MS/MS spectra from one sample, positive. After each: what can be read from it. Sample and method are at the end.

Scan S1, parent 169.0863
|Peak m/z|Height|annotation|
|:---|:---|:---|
|57.0709|1||
|67.0552|3||
|69.0707|2||
|71.0500|2||
|79.0551|5|C6H7+ (loss of C3H6O3)|
|81.0707|36|C6H9+ (loss of C3H4O3)|
|83.0499|2||
|85.0291|2||
|85.0655|2||
|93.0706|5|C7H9+ (loss of C2H4O3)|
|95.0499|4||
|95.0862|7|C7H11+ (loss of C2H2O3)|
|99.0810|2||
|105.0706|2||
|107.0862|17|C8H11+ (loss of CH2O3)|
|109.0289|5|C6H5O2+ (loss of C3H8O)|
|109.0653|96|C7H9O+ (loss of C2H4O2)|
|109.1017|10||
|110.0687|2||
|111.0446|15|C6H7O2+ (loss of C3H6O)|
|111.0809|3||
|113.0604|3||
|123.0456|2||
|123.0809|100||
|123.1173|8||
|124.0842|2||
|127.0395|2||
|127.0759|7|C7H11O2+ (loss of C2H2O)|
|133.1017|4||
|141.0914|3||
|151.0393|72||
|151.0750|5||
|151.1122|8||
|152.0430|2||
|153.0550|5|C8H9O3+ (loss of CH4)|
|169.0864|25|C9H13O3+ precursor|
What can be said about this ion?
The ion is C9H13O3+. Observed at 715 s.
Candidates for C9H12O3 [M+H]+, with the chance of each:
- 0.09 3-methyl-2-(3-oxobutyl)-2H-furan-5-one, CC(=O)CCC1OC(=O)C=C1C
- 0.04 Epoxyoxophorone, CC1(C)CC(=O)C2OC2(C)C1=O
- 0.03 2-(3-oxobutyl)cyclopentane-1,3-dione, CC(=O)CCC1C(=O)CCC1=O
- 0.03 CC(=O)CCC1=C(C)COC1=O (in silico)
- 0.81 something else

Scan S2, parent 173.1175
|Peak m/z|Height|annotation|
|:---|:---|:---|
|55.0551|4||
|57.0345|32|C3H5O+|
|57.0709|6|C4H9+|
|67.0552|22|C5H7+|
|69.0708|7|C5H9+|
|71.0500|7|C4H7O+|
|71.0864|4|C5H11+|
|81.0707|9|C6H9+ (loss of C3H8O3)|
|83.0499|4||
|83.0863|6|C6H11+ (loss of C3H6O3)|
|85.0655|11|C5H9O+ (loss of C4H8O2)|
|85.1019|4||
|93.0704|4|C7H9+ (loss of C2H8O3)|
|95.0499|6|C6H7O+ (loss of C3H10O2)|
|95.0862|31|C7H11+ (loss of C2H6O3)|
|97.0654|24|C6H9O+ (loss of C3H8O2)|
|99.0447|4|C5H7O2+ (loss of C4H10O)|
|99.0813|4|C6H11O+ (loss of C3H6O2)|
|101.0603|5|C5H9O2+ (loss of C4H8O)|
|109.0657|9|C7H9O+ (loss of C2H8O2)|
|109.1017|74|C8H13+ (loss of CH2O2 + H2O)|
|111.0446|6|C6H7O2+ (loss of C3H10O)|
|111.0810|4||
|113.0601|12|C6H9O2+ (loss of C3H8O)|
|113.0966|8|C7H13O+ (loss of C2H4O2)|
|115.0759|8|C6H11O2+ (loss of C3H6O)|
|119.0861|3||
|127.0757|16|C7H11O2+ (loss of C2H6O)|
|127.1122|100|C8H15O+ (loss of CH2O2)|
|128.1154|3||
|131.9513|4||
|137.0603|4||
|137.0967|8|C9H13O+ (loss of 2 H2O)|
|149.9613|4||
|155.0709|11||
|155.1070|28|C9H15O2+ (loss of H2O)|
Best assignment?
Likely formula C9H16O3 ([M+H]+, ion C9H17O3+). Observed at 715 s.

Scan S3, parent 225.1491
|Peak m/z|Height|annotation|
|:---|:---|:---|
|57.0709|10|C4H9+|
|81.0707|15|C6H9+|
|93.0706|12|C7H9+|
|95.0862|27|C7H11+|
|97.0654|14|C6H9O+|
|101.0603|30|C5H9O2+|
|105.0704|11|C8H9+|
|107.0862|45|C8H11+|
|109.0654|87|C7H9O+|
|109.1019|22|C8H13+|
|111.0446|19|C6H7O2+|
|111.0812|12|C7H11O+|
|113.0603|25|C6H9O2+|
|119.0863|16|C9H11+|
|121.1017|20|C9H13+|
|123.0810|43||
|123.1174|12|C9H15+|
|125.0962|10|C8H13O+|
|133.1018|15|C10H13+ (loss of C3H8O3)|
|137.0965|33|C9H13O+ (loss of C4H8O2)|
|147.0807|13|C10H11O+ (loss of C3H10O2)|
|147.1174|17|C11H15+ (loss of C2H6O3)|
|149.0965|100|C10H13O+ (loss of C3H8O2)|
|151.1125|9|C10H15O+ (loss of C3H6O2)|
|161.0966|22|C11H13O+ (loss of C2H8O2)|
|161.1328|14|C12H17+ (loss of CH2O2 + H2O)|
|165.0914|43|C10H13O2+ (loss of C3H8O)|
|165.1279|14|C11H17O+ (loss of C2H4O2)|
|167.0707|11|C9H11O3+ (loss of C4H10)|
|179.1072|71|C11H15O2+ (loss of C2H6O)|
|179.1432|10|C12H19O+ (loss of CH2O2)|
|189.0915|19||
|189.1281|18|C13H17O+ (loss of 2 H2O)|
|207.1023|30||
|207.1388|28|C13H19O2+ (loss of H2O)|
|225.1483|18|C13H21O3+ precursor|
What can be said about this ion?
The ion is C13H21O3+. Observed at 718 s.

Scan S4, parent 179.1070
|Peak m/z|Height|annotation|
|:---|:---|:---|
|57.0709|9|C4H9+|
|59.0501|24|C3H7O+|
|67.0550|1||
|69.0343|3|C4H5O+|
|73.0292|3|C3H5O2+|
|79.0551|2|C6H7+|
|81.0707|3|C6H9+ (loss of C5H6O2)|
|85.0656|3|C5H9O+ (loss of C6H6O)|
|89.0603|1||
|91.0550|4|C7H7+ (loss of C4H8O2)|
|93.0706|4|C7H9+ (loss of C4H6O2)|
|95.0497|1||
|95.0862|7|C7H11+ (loss of C4H4O2)|
|105.0340|4|C7H5O+ (loss of C4H10O)|
|105.0706|5|C8H9+ (loss of C3H6O2)|
|107.0860|5|C8H11+ (loss of C3H4O2)|
|109.0653|4|C7H9O+ (loss of C4H6O)|
|109.1019|8|C8H13+ (loss of C3H2O2)|
|119.0861|36|C9H11+ (loss of C2H4O2)|
|121.0653|19|C8H9O+ (loss of C3H6O)|
|121.1017|16|C9H13+ (loss of C2H2O2)|
|123.0446|5|C7H7O2+ (loss of C4H8)|
|123.0809|4||
|123.1173|4|C9H15+ (loss of C2O2)|
|133.0655|7|C9H9O+ (loss of C2H6O)|
|133.1015|9|C10H13+ (loss of CH2O2)|
|135.0809|1||
|135.1173|2|C10H15+ (loss of CO2)|
|137.0607|4|C8H9O2+ (loss of C3H6)|
|137.0965|32|C9H13O+ (loss of C2H2O)|
|151.0760|1||
|151.1122|11|C10H15O+ (loss of CO)|
|161.0602|17||
|161.0965|30|C11H13O+ (loss of H2O)|
|161.1331|7||
|179.1072|100|C11H15O2+ precursor|
What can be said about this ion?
The ion is C11H15O2+. Observed at 715 s.

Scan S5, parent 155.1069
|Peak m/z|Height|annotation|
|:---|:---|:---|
|55.0552|4||
|57.0345|31|C3H5O+ (loss of C6H10O)|
|57.0709|3||
|67.0551|32|C5H7+ (loss of C4H8O2)|
|69.0708|7|C5H9+ (loss of C4H6O2)|
|71.0136|2||
|71.0501|6|C4H7O+ (loss of C5H8O)|
|71.0863|2||
|72.9380|2||
|79.0550|4|C6H7+ (loss of C3H8O2)|
|81.0707|32|C6H9+ (loss of C3H6O2)|
|83.0863|2||
|85.0291|4||
|85.0655|6|C5H9O+ (loss of C4H6O)|
|91.0550|3||
|93.0706|11|C7H9+ (loss of C2H6O2)|
|95.0499|9|C6H7O+ (loss of C3H8O)|
|95.0862|77|C7H11+ (loss of C2H4O2)|
|97.0655|28|C6H9O+ (loss of C3H6O)|
|99.0447|4|C5H7O2+ (loss of C4H8)|
|99.0809|3||
|107.0860|2||
|109.0653|24|C7H9O+ (loss of C2H6O)|
|109.1017|100|C8H13+ (loss of CH2O2)|
|111.0445|2||
|111.0809|6|C7H11O+ (loss of C2H4O)|
|113.0602|6|C6H9O2+ (loss of C3H6)|
|113.0963|3||
|113.9643|5||
|119.0860|6|C9H11+ (loss of 2 H2O)|
|127.0759|3||
|127.1122|21|C8H15O+ (loss of CO)|
|137.0605|6||
|137.0965|40|C9H13O+ (loss of H2O)|
|137.1330|4||
|155.1071|21|C9H15O2+ precursor|
Identity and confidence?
The ion is C9H15O2+. Observed at 712 s.

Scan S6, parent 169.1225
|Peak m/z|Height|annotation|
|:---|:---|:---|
|67.0551|3||
|69.0708|1||
|71.0500|2||
|79.0550|4|C6H7+ (loss of C4H10O2)|
|81.0706|33|C6H9+ (loss of C4H8O2)|
|83.0500|2||
|85.0291|2||
|85.0656|1||
|93.0705|5|C7H9+ (loss of C3H8O2)|
|95.0498|4|C6H7O+ (loss of C4H10O)|
|95.0862|8|C7H11+ (loss of C3H6O2)|
|99.0449|1||
|99.0810|2||
|105.0703|2||
|107.0861|17|C8H11+ (loss of C2H6O2)|
|109.0293|6||
|109.0653|87|C7H9O+ (loss of C3H8O)|
|109.1019|9|C8H13+ (loss of C2H4O2)|
|110.0686|2||
|111.0446|14|C6H7O2+ (loss of C4H10)|
|111.0811|3||
|113.0602|3||
|123.0452|1||
|123.0809|100||
|123.1171|10|C9H15+ (loss of CH2O2)|
|124.0842|2||
|127.0394|2||
|127.0757|7|C7H11O2+ (loss of C3H6)|
|133.1016|4||
|141.0913|3||
|151.0393|77||
|151.0753|5||
|151.1121|9|C10H15O+ (loss of H2O)|
|152.0426|2||
|153.0550|4||
|169.1227|4|C10H17O2+ precursor|
What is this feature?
Likely formula C10H16O2 ([M+H]+, ion C10H17O2+). Observed at 715 s.
Candidates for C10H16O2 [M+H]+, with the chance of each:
- 0.11 diosphenol, CC1=C(O)C(=O)C(C(C)C)CC1
- 0.05 Geranic acid, CC(C)=CCCC(C)=CC(=O)O
- 0.04 Massoia lactone, CCCCCC1CC=CC(=O)O1
- 0.80 something else

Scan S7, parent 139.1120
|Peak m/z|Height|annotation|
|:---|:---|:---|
|55.0188|5|C3H3O+ (loss of C6H12)|
|55.0552|17|C4H7+ (loss of C5H8O)|
|56.9657|6||
|57.0344|5|C3H5O+ (loss of C6H10)|
|57.0708|4|C4H9+ (loss of C5H6O)|
|67.0552|11|C5H7+ (loss of C4H8O)|
|69.0344|12|C4H5O+ (loss of C5H10)|
|69.0707|35|C5H9+ (loss of C4H6O)|
|77.0394|4|C6H5+ (loss of C3H10O)|
|79.0551|19|C6H7+ (loss of C3H8O)|
|81.0342|5|C5H5O+ (loss of C4H10)|
|81.0707|24|C6H9+ (loss of C3H6O)|
|83.0499|30|C5H7O+ (loss of C4H8)|
|83.0863|14|C6H11+ (loss of C3H4O)|
|84.9604|27||
|91.0549|13|C7H7+ (loss of C2H8O)|
|93.0706|68|C7H9+ (loss of C2H6O)|
|95.0498|39|C6H7O+ (loss of C3H8)|
|95.0862|49|C7H11+ (loss of C2H4O)|
|97.0290|3||
|97.0654|63|C6H9O+ (loss of C3H6)|
|97.1020|6|C7H13+ (loss of C2H2O)|
|102.9708|2||
|103.0548|5||
|105.0452|5||
|105.0703|4|C8H9+ (loss of CH6O)|
|111.0447|8||
|111.0811|17|C7H11O+ (loss of C2H4)|
|111.1171|3|C8H15+ (loss of CO)|
|116.9724|8||
|121.0289|23||
|121.0401|7||
|121.0653|27||
|121.1016|75|C9H13+ (loss of H2O)|
|122.0480|5||
|139.1121|100|C9H15O+ precursor|
Best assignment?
The ion is C9H15O+. Observed at 715 s.

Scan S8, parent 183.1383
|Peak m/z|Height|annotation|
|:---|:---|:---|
|57.0709|7|C4H9+|
|67.0551|7|C5H7+|
|71.0864|4|C5H11+|
|81.0707|12|C6H9+|
|85.0654|4||
|91.0549|3||
|93.0706|9|C7H9+ (loss of C4H10O2)|
|95.0497|5|C6H7O+ (loss of C5H12O)|
|95.0863|46|C7H11+ (loss of C4H8O2)|
|97.0654|5|C6H9O+ (loss of C5H10O)|
|99.0445|3||
|99.0812|4|C6H11O+ (loss of C5H8O)|
|105.0341|16||
|107.0861|10|C8H11+ (loss of C3H8O2)|
|109.0653|8|C7H9O+ (loss of C4H10O)|
|109.1018|28|C8H13+ (loss of C3H6O2)|
|113.0603|13|C6H9O2+ (loss of C5H10)|
|113.9643|21||
|119.0861|15|C9H11+ (loss of C2H8O2)|
|121.0654|9|C8H9O+ (loss of C3H10O)|
|121.1019|8|C9H13+ (loss of C2H6O2)|
|123.0810|100||
|123.1172|18|C9H15+ (loss of C2H4O2)|
|124.0841|6||
|125.0603|6|C7H9O2+ (loss of C4H10)|
|125.0964|9|C8H13O+ (loss of C3H6O)|
|131.9747|5||
|137.0965|33|C9H13O+ (loss of C2H6O)|
|137.1326|5|C10H17+ (loss of CH2O2)|
|141.9590|10||
|147.0808|10||
|147.1172|5|C11H15+ (loss of 2 H2O)|
|159.9695|5||
|165.0916|24||
|165.1279|10|C11H17O+ (loss of H2O)|
|183.1385|13|C11H19O2+ precursor|
Which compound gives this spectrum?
Likely formula C11H18O2 ([M+H]+, ion C11H19O2+). Observed at 717 s.

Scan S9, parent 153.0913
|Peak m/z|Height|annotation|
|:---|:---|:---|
|55.0552|9|C4H7+ (loss of C5H6O2)|
|57.0344|2||
|65.0396|4||
|67.0551|7|C5H7+ (loss of C4H6O2)|
|69.0344|4||
|69.0708|9|C5H9+ (loss of C4H4O2)|
|71.0500|3||
|79.0550|9|C6H7+ (loss of C3H6O2)|
|81.0344|3||
|81.0707|7|C6H9+ (loss of C3H4O2)|
|83.0499|18|C5H7O+ (loss of C4H6O)|
|83.0863|6|C6H11+ (loss of C3H2O2)|
|91.0550|8|C7H7+ (loss of C2H6O2)|
|93.0342|9|C6H5O+ (loss of C3H8O)|
|93.0706|45|C7H9+ (loss of C2H4O2)|
|95.0499|33|C6H7O+ (loss of C3H6O)|
|95.0861|12|C7H11+ (loss of C2H2O2)|
|97.0082|2||
|97.0291|8|C5H5O2+ (loss of C4H8)|
|97.0655|12|C6H9O+ (loss of C3H4O)|
|107.0498|9|C7H7O+ (loss of C2H6O)|
|107.0862|29|C8H11+ (loss of CH2O2)|
|109.0290|3||
|109.0654|7|C7H9O+ (loss of C2H4O)|
|109.1017|15|C8H13+ (loss of CO2)|
|111.0446|100|C6H7O2+ (loss of C3H6)|
|111.0810|83|C7H11O+ (loss of C2H2O)|
|112.0480|3||
|112.0844|2||
|125.0601|20|C7H9O2+ (loss of C2H4)|
|125.0966|19|C8H13O+ (loss of CO)|
|135.0447|6||
|135.0809|21|C9H11O+ (loss of H2O)|
|135.1172|16||
|135.9459|5||
|153.0910|53|C9H13O2+ precursor|
Identity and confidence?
The ion is C9H13O2+. Observed at 712 s.

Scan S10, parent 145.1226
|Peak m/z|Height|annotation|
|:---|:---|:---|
|55.0553|29|C4H7+ (loss of C4H10O2)|
|57.0345|41|C3H5O+ (loss of C5H12O)|
|57.0708|46|C4H9+ (loss of C4H8O2)|
|59.0500|15|C3H7O+ (loss of C5H10O)|
|67.0551|26|C5H7+ (loss of C3H10O2)|
|69.0344|19|C4H5O+ (loss of C4H12O)|
|69.0708|24|C5H9+ (loss of C3H8O2)|
|71.0500|55|C4H7O+ (loss of C4H10O)|
|79.0550|11|C6H7+ (loss of C2H10O2)|
|81.0707|100|C6H9+ (loss of C2H8O2)|
|83.0500|24|C5H7O+ (loss of C3H10O)|
|83.0864|46|C6H11+ (loss of C2H6O2)|
|84.9605|15||
|85.0291|61||
|85.0656|51|C5H9O+ (loss of C3H8O)|
|85.9462|13||
|87.0447|22|C4H7O2+ (loss of C4H10)|
|89.0604|48||
|99.0448|35||
|99.0810|91|C6H11O+ (loss of C2H6O)|
|103.0761|23|C5H11O2+ (loss of C3H6)|
|109.0655|49||
|109.1019|37|C8H13+ (loss of 2 H2O)|
|111.0811|11|C7H11O+ (loss of CH6O)|
|117.0700|11||
|117.0913|11|C6H13O2+ (loss of C2H4)|
|118.0656|76||
|121.9666|59||
|122.0198|28||
|126.9724|15||
|127.0397|12||
|127.0758|73||
|127.1121|47|C8H15O+ (loss of H2O)|
|129.0915|57|C7H13O2+ (loss of CH4)|
|140.9516|12||
|145.1224|24|C8H17O2+ precursor|
Identity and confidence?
Likely formula C8H16O2 ([M+H]+, ion C8H17O2+). Observed at 714 s.

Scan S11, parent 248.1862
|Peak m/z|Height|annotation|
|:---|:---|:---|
|57.0708|6|C4H9+|
|69.0707|9|C5H9+|
|71.0864|6|C5H11+|
|81.0707|6|C6H9+|
|83.0863|7|C6H11+|
|85.0655|7|C5H9O+|
|87.0811|14|C5H11O+|
|93.0705|9|C7H9+|
|95.0863|9|C7H11+|
|99.0446|7|C5H7O2+|
|99.0810|11|C6H11O+|
|101.0603|29|C5H9O2+|
|107.0860|8|C8H11+|
|109.0655|13|C7H9O+|
|109.1018|9|C8H13+|
|111.0446|9|C6H7O2+|
|111.0810|6|C7H11O+|
|115.0759|8|C6H11O2+|
|121.1016|6|C9H13+|
|125.0965|23|C8H13O+|
|127.0758|42|C7H11O2+|
|127.1122|24|C8H15O+|
|129.0915|6|C7H13O2+|
|137.0601|12||
|143.1072|25|C8H15O2+|
|149.1328|19|C11H17+ (loss of CH9NO4)|
|153.0916|9|C9H13O2+ (loss of C3H13NO2)|
|161.0963|13||
|167.1433|37|C11H19O+ (loss of CH7NO3)|
|169.0864|8||
|170.0898|8||
|171.0909|7||
|171.1033|22|C9H15O3+ (loss of C3H11NO)|
|185.1541|38|C11H21O2+ (loss of CH5NO2)|
|195.1389|18|C12H19O2+ (loss of 2 H2O + NH3)|
|213.1490|100|C12H21O3+ (loss of H2O + NH3)|
What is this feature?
Likely formula C12H22O4 ([M+NH4]+, ion C12H26NO4+). Observed at 713 s.

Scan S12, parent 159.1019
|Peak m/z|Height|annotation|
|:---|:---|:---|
|55.0552|11|C4H7+|
|55.9353|16||
|57.0345|13|C3H5O+|
|57.0709|15|C4H9+|
|67.0551|12|C5H7+ (loss of C3H8O3)|
|69.0708|13|C5H9+ (loss of C3H6O3)|
|71.0501|20|C4H7O+ (loss of C4H8O2)|
|71.0863|19|C5H11+ (loss of C3H4O3)|
|72.0453|9||
|72.9380|8||
|79.0550|8|C6H7+ (loss of C2H8O3)|
|81.0706|46|C6H9+ (loss of C2H6O3)|
|85.0291|25|C4H5O2+ (loss of C4H10O)|
|85.0656|20|C5H9O+ (loss of C3H6O2)|
|89.0603|18|C4H9O2+ (loss of C4H6O)|
|95.0498|16|C6H7O+ (loss of C2H8O2)|
|95.0862|86|C7H11+ (loss of CH2O2 + H2O)|
|96.9726|10||
|97.0655|9|C6H9O+ (loss of C2H6O2)|
|99.0447|17|C5H7O2+ (loss of C3H8O)|
|99.0811|49|C6H11O+ (loss of C2H4O2)|
|101.0603|10|C5H9O2+ (loss of C3H6O)|
|103.0761|8|C5H11O2+ (loss of C3H4O)|
|112.9673|10||
|113.0602|36|C6H9O2+ (loss of C2H6O)|
|113.0966|24|C7H13O+ (loss of CH2O2)|
|113.9641|39||
|123.0809|28||
|123.1173|8||
|128.9512|21||
|131.0857|8||
|131.9744|9||
|135.9460|10||
|141.0551|15||
|141.0914|100|C8H13O2+ (loss of H2O)|
|141.1283|13||
What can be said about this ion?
The ion is C8H15O3+. Observed at 717 s.

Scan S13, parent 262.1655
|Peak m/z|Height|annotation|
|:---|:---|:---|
|57.0345|24|C3H5O+|
|57.0708|10|C4H9+|
|69.0709|15|C5H9+|
|81.0707|22|C6H9+|
|83.0862|13|C6H11+|
|85.0656|16|C5H9O+|
|87.0448|12|C4H7O2+|
|93.0705|17|C7H9+|
|95.0862|17|C7H11+|
|97.0655|35|C6H9O+|
|99.0449|11|C5H7O2+|
|99.0811|100|C6H11O+|
|101.0603|21|C5H9O2+|
|107.0860|22|C8H11+|
|109.0654|26|C7H9O+|
|109.1019|11|C8H13+|
|111.0811|34|C7H11O+|
|113.0603|67|C6H9O2+|
|121.1017|37|C9H13+|
|123.0809|23||
|123.1173|33|C9H15+|
|125.0602|99|C7H9O2+|
|125.0967|52|C8H13O+|
|127.0758|74|C7H11O2+|
|139.1120|18|C9H15O+|
|141.0914|12|C8H13O2+|
|143.0709|22|C7H11O3+|
|149.0962|16|C10H13O+|
|151.1486|10|C11H19+|
|153.0913|19|C9H13O2+|
|167.1072|48|C10H15O2+ (loss of C2H9NO3)|
|169.0863|19|C9H13O3+ (loss of C3H11NO2)|
|185.0817|14|C9H13O4+ (loss of C3H11NO)|
|185.1177|17|C10H17O3+ (loss of C2H7NO2)|
|209.1175|10|C12H17O3+ (loss of 2 H2O + NH3)|
|227.1289|10|C12H19O4+ (loss of H2O + NH3)|
Which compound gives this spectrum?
Likely formula C12H20O5 ([M+NH4]+, ion C12H24NO5+). Observed at 718 s.

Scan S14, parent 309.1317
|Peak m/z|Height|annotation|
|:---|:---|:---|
|81.0708|7|C6H9+|
|85.0657|7|C5H9O+|
|95.0498|8|C6H7O+|
|95.0861|10|C7H11+|
|97.0654|15|C6H9O+|
|99.0447|9|C5H7O2+|
|107.0862|12|C8H11+|
|109.0654|13|C7H9O+|
|111.0447|9|C6H7O2+|
|111.0809|9|C7H11O+|
|113.0601|16|C6H9O2+|
|123.0420|14|C5H8NaO2+|
|123.0811|29||
|127.0759|7|C7H11O2+|
|137.0965|11|C9H13O+|
|139.0758|15|C8H11O2+|
|145.1016|8|C11H13+|
|149.0966|10|C10H13O+|
|151.0758|11|C9H11O2+|
|153.0550|8|C8H9O3+|
|161.0946|17|C9H14NaO+|
|163.0741|7|C8H12NaO2+|
|163.1120|7|C11H15O+|
|165.0909|8||
|179.0692|8|C8H12NaO3+|
|179.1074|12|C11H15O2+|
|181.0862|8|C10H13O3+|
|189.1280|7|C13H17O+|
|193.0848|12|C9H14NaO3+|
|205.1218|16|C11H18NaO2+|
|233.1187|9|C14H17O3+ (loss of H5NaO3)|
|249.1104|44|C12H18NaO4+ (loss of C2H4O2)|
|251.1271|14|C12H20NaO4+ (loss of C2H2O2)|
|273.1490|8||
|291.1595|16||
|309.1317|100|C14H22NaO6+ precursor|
What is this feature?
The ion is C14H22NaO6+. Another ion of the same compound would help confirm this. Observed at 714 s.

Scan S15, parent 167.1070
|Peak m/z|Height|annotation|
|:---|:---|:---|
|69.0343|9|C4H5O+ (loss of C6H10O)|
|69.0708|12|C5H9+ (loss of C5H6O2)|
|79.0551|20|C6H7+ (loss of C4H8O2)|
|81.0707|28|C6H9+ (loss of C4H6O2)|
|83.0498|7|C5H7O+ (loss of C5H8O)|
|84.9604|67||
|91.0550|7|C7H7+ (loss of C3H8O2)|
|93.0706|37|C7H9+ (loss of C3H6O2)|
|95.0861|18|C7H11+ (loss of C3H4O2)|
|97.0656|13|C6H9O+ (loss of C4H6O)|
|105.0341|8|C7H5O+ (loss of C3H10O)|
|105.0704|10|C8H9+ (loss of C2H6O2)|
|107.0498|7|C7H7O+ (loss of C3H8O)|
|107.0861|80|C8H11+ (loss of C2H4O2)|
|108.9047|7||
|109.0290|8|C6H5O2+ (loss of C4H10)|
|109.0654|66|C7H9O+ (loss of C3H6O)|
|109.1016|11|C8H13+ (loss of C2H2O2)|
|111.0445|14|C6H7O2+ (loss of C4H8)|
|111.0809|20|C7H11O+ (loss of C3H4O)|
|121.0653|17|C8H9O+ (loss of C2H6O)|
|121.1017|100|C9H13+ (loss of CH2O2)|
|121.9666|6||
|123.0809|23||
|123.1173|12|C9H15+ (loss of CO2)|
|125.0599|14|C7H9O2+ (loss of C3H6)|
|125.0966|43|C8H13O+ (loss of C2H2O)|
|131.0860|9|C10H11+ (loss of 2 H2O)|
|139.0758|15|C8H11O2+ (loss of C2H4)|
|139.1121|21|C9H15O+ (loss of CO)|
|149.0249|8||
|149.0453|34||
|149.0601|10||
|149.0966|44|C10H13O+ (loss of H2O)|
|149.1330|21||
|167.1070|78|C10H15O2+ precursor|
Which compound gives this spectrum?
The ion is C10H15O2+. Observed at 715 s.

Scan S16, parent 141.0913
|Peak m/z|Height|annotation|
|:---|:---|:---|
|55.0553|10|C4H7+ (loss of C4H6O2)|
|57.0345|10|C3H5O+ (loss of C5H8O)|
|57.0709|20|C4H9+ (loss of C4H4O2)|
|59.0500|2||
|67.0551|25|C5H7+ (loss of C3H6O2)|
|67.9357|3||
|69.0344|2||
|69.0708|4|C5H9+ (loss of C3H4O2)|
|71.0500|13|C4H7O+ (loss of C4H6O)|
|71.0864|5|C5H11+ (loss of C3H2O2)|
|72.0451|1||
|79.0551|8|C6H7+ (loss of C2H6O2)|
|81.0344|6|C5H5O+ (loss of C3H8O)|
|81.0707|62|C6H9+ (loss of C2H4O2)|
|83.0500|18|C5H7O+ (loss of C3H6O)|
|83.0863|19|C6H11+ (loss of C2H2O2)|
|85.0291|69|C4H5O2+ (loss of C4H8)|
|85.0655|18|C5H9O+ (loss of C3H4O)|
|93.0706|6|C7H9+ (loss of CH4O2)|
|95.0498|16|C6H7O+ (loss of C2H6O)|
|95.0862|100|C7H11+ (loss of CH2O2)|
|96.0895|4||
|97.0655|13|C6H9O+ (loss of C2H4O)|
|97.1019|2||
|99.0447|10|C5H7O2+ (loss of C3H6)|
|99.0558|3||
|99.0811|32|C6H11O+ (loss of C2H2O)|
|105.0705|2||
|113.0600|5|C6H9O2+ (loss of C2H4)|
|113.0967|11|C7H13O+ (loss of CO)|
|113.9643|6||
|123.0443|4||
|123.0810|37||
|123.1173|25||
|126.9724|8||
|141.0914|46|C8H13O2+ precursor|
What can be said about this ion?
Likely formula C8H12O2 ([M+H]+, ion C8H13O2+). Observed at 712 s.

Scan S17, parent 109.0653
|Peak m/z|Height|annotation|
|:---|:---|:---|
|53.0396|10|C4H5+ (loss of C3H4O)|
|55.0552|7|C4H7+ (loss of C3H2O)|
|65.0395|4|C5H5+ (loss of C2H4O)|
|67.0552|87|C5H7+ (loss of C2H2O)|
|68.0584|1||
|69.0342|1||
|69.0708|1||
|72.9380|5||
|74.9984|5||
|77.0019|1||
|77.9994|9||
|79.0184|2||
|79.0550|42|C6H7+ (loss of CH2O)|
|81.0343|100|C5H5O+ (loss of C2H4)|
|81.0707|69|C6H9+ (loss of CO)|
|82.0378|1||
|82.0658|3||
|82.0737|6||
|86.0069|6||
|87.0047|42||
|88.0050|17||
|89.0027|10||
|90.9486|1||
|91.0550|5|C7H7+ (loss of H2O)|
|92.0503|1||
|94.0418|2||
|96.0100|4||
|97.0102|5||
|98.0079|4||
|107.0500|1||
|107.0864|2||
|109.0654|76|C7H9O+ precursor|
Annotation?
Likely formula C7H8O ([M+H]+, ion C7H9O+). Observed at 717 s.
Candidates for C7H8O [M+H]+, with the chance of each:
- 0.06 2-Allylfuran, C=CCc1ccco1
- 0.04 3-prop-2-enylfuran, C=CCc1ccoc1
- 0.90 something else

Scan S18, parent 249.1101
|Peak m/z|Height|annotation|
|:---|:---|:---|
|57.0709|7|C4H9+|
|59.0501|8|C3H7O+|
|71.0864|9|C5H11+|
|93.0705|15|C7H9+|
|95.0861|6|C7H11+|
|97.0655|5|C6H9O+|
|101.0603|7|C5H9O2+|
|109.1022|5|C8H13+|
|111.0448|5|C6H7O2+|
|111.0810|5|C7H11O+|
|113.0605|4|C6H9O2+|
|118.0780|6|C9H10+•|
|119.0860|4|C9H11+|
|121.1017|6|C9H13+|
|123.0447|5|C7H7O2+|
|123.0812|5||
|125.0968|5|C8H13O+|
|127.0759|9|C7H11O2+|
|127.1123|5|C8H15O+|
|128.0793|4||
|137.0601|29|C8H9O2+|
|161.0965|41|C11H13O+ (loss of CH5NaO3)|
|167.1436|6||
|168.1470|5||
|176.1201|6||
|185.1543|5||
|186.1574|4||
|189.1276|5||
|191.1070|4|C12H15O2+ (loss of H3NaO2)|
|203.1053|11|C11H16NaO2+ (loss of CH2O2)|
|203.1435|4||
|213.1489|12||
|214.1520|9||
|231.1009|4|C12H16NaO3+ (loss of H2O)|
|231.1382|5||
|249.1105|100|C12H18NaO4+ precursor|
Identity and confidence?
Likely formula C12H18O4 ([M+Na]+, ion C12H18NaO4+). Observed at 714 s.

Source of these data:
Source given for the study: C57BL/6
Mass spectrometer: Q-Exactive
Study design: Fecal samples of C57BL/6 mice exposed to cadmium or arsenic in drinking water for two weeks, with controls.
Method: nanoLC Q-Exactive positive DDA
Study: Fecal samples of mice exposed to heavy metals
Accession: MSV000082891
